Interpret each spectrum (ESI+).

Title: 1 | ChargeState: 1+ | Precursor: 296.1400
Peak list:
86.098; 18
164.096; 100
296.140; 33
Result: Formula only (level 4): C17H17N3O2, [M+H]+. Eluted at 3.2 min.
Annotated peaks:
- 86.098 C5H12N+
- 296.140 precursor

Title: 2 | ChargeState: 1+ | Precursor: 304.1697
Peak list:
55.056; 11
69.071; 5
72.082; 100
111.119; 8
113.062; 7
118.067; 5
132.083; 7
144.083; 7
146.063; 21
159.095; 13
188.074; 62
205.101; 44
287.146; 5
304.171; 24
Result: C13H26N3O3S+ fits the precursor and fragments; [M+H]+ of C13H25N3O3S. Structure not assigned. Eluted at 3.8 min.
Annotated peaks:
- 55.056 C4H7+
- 69.071 C5H9+
- 72.082 C4H10N+
- 118.067 C5H12NS+
- 132.083 C6H14NS+
- 144.083 C7H14NS+
- 146.063 C6H12NOS+
- 159.095 C7H15N2S+
- 188.074 C8H14NO2S+
- 205.101 C8H17N2O2S+ (loss of C5H9NO)
- 304.171 precursor

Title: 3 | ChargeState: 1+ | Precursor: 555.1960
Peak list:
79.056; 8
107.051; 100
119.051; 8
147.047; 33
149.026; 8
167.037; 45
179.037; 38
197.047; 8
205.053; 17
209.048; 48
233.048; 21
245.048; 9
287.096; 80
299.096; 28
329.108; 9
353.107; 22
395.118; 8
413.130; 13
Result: Unassigned. Eluted at 5.6 min.

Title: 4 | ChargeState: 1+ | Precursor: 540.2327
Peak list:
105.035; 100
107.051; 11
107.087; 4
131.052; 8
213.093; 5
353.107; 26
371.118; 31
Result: Best formula C27H28F3N7O2 as [M+H]+; not identified further. Eluted at 6.2 min.
Annotated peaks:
- 105.035 C4H6FO2+
- 107.051 C4H8FO2+
- 107.087 C5H12FO+
- 131.052 C6H8FO2+
- 213.093 C14H13O2+
- 353.107 C20H15F2N2O2+
- 371.118 C23H16FN2O2+

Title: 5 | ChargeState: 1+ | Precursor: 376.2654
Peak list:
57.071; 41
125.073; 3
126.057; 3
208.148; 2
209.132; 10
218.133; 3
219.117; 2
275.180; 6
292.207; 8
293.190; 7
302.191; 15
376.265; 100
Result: The ion is best explained as C26H34NO+. Eluted at 6.5 min.
Annotated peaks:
- 57.071 C4H9+
- 209.132 C16H17+
- 219.117 C17H15+
- 275.180 C21H23+
- 292.207 C21H26N+ (loss of C5H8O)
- 293.190 C21H25O+ (loss of C5H9N)
- 302.191 C22H24N+ (loss of C4H10O)
- 376.265 precursor

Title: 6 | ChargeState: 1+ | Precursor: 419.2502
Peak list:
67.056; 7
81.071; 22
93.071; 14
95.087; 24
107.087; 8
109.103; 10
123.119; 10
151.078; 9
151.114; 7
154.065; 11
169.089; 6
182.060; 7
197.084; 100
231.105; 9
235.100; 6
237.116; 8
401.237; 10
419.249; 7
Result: Level 4: C27H31FN2O | [M+H]+. Eluted at 7.7 min.
Annotated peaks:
- 67.056 C5H7+
- 81.071 C6H9+
- 93.071 C4H10FO+
- 107.087 C5H12FO+
- 182.060 C12H8NO+
- 401.237 C27H30FN2+ (loss of H2O)
- 419.249 precursor

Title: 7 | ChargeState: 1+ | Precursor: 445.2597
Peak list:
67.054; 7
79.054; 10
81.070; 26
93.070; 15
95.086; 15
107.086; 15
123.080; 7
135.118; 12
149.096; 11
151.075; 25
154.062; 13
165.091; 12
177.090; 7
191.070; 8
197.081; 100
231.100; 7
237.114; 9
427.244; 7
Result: The ion is C26H37O6+. Eluted at 7.9 min.
Annotated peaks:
- 67.054 C5H7+
- 79.054 C6H7+
- 81.070 C6H9+
- 93.070 C7H9+
- 95.086 C7H11+
- 107.086 C8H11+
- 123.080 C8H11O+
- 135.118 C10H15+
- 149.096 C10H13O+
- 151.075 C9H11O2+
- 165.091 C10H13O2+
- 177.090 C11H13O2+
- 191.070 C11H11O3+
- 197.081 C10H13O4+
- 231.100 C14H15O3+
- 237.114 C13H17O4+
- 427.244 C26H35O5+ (loss of H2O)

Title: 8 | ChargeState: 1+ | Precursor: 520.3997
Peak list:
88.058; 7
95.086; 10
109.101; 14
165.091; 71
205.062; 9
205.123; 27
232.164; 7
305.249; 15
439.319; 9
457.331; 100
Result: Ion C31H54NO5+, likely [M+NH4]+ of C31H50O5; structure open. Likely class: Prenol lipids. Eluted at 8.5 min.
Annotated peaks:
- 95.086 C7H11+
- 109.101 C8H13+
- 165.091 C10H13O2+
- 205.123 C13H17O2+
- 305.249 C20H33O2+
- 439.319 C29H43O3+ (loss of C2H11NO2)
- 457.331 C29H45O4+ (loss of C2H9NO)

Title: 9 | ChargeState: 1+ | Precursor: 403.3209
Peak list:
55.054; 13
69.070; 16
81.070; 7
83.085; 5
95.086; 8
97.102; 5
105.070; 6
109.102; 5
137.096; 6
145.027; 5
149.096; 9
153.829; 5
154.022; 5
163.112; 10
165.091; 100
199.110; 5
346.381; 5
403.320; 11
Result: The ion is C26H43O3+. Eluted at 8.8 min.
Annotated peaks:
- 55.054 C4H7+
- 69.070 C5H9+
- 81.070 C6H9+
- 83.085 C6H11+
- 95.086 C7H11+
- 97.102 C7H13+
- 105.070 C8H9+
- 109.102 C8H13+
- 137.096 C9H13O+
- 145.027 C9H5O2+
- 149.096 C10H13O+
- 163.112 C11H15O+
- 165.091 C10H13O2+
- 199.110 C14H15O+
- 403.320 precursor
Ranked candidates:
- CC(=O)Oc1c(C)c(C)c2c(c1C)CCC(C)(CCCC(C)CCCC(C)C)O2 as [M+H]+ 0.22
- Cc1c(C)c2c(c(C)c1O)CCC(C)(CCCC(C)CCCC(C)CCC=O)O2 as [M+H]+ (in silico) 0.09
- Cc1c(C)c2c(c(C)c1OCOCO)CCC(C)(CCCC(C)CCCC(C)C)O2 as [M+H-H2O]+ 0.05
- CCCCCCCCCCCCC1(C)CCc2c(C=O)c(OC)c(C)c(C)c2O1 as [M+H]+ 0.05
- something else 0.59

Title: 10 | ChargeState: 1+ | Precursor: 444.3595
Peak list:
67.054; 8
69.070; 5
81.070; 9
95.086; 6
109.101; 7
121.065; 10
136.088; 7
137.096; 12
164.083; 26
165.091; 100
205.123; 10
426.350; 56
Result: Formula C27H45N3O2 ([M+H]+), rings plus double bonds: 7. No structure assigned. Eluted at 9.3 min.
Annotated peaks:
- 67.054 C5H7+
- 69.070 C5H9+
- 81.070 C6H9+
- 95.086 C7H11+
- 109.101 C8H13+
- 121.065 C8H9O+
- 136.088 C7H10N3+
- 137.096 C9H13O+
- 165.091 C10H13O2+
- 205.123 C13H17O2+
- 426.350 C27H44N3O+ (loss of H2O)

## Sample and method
Species: Mus musculus
MS platform: Q Exactive
Title: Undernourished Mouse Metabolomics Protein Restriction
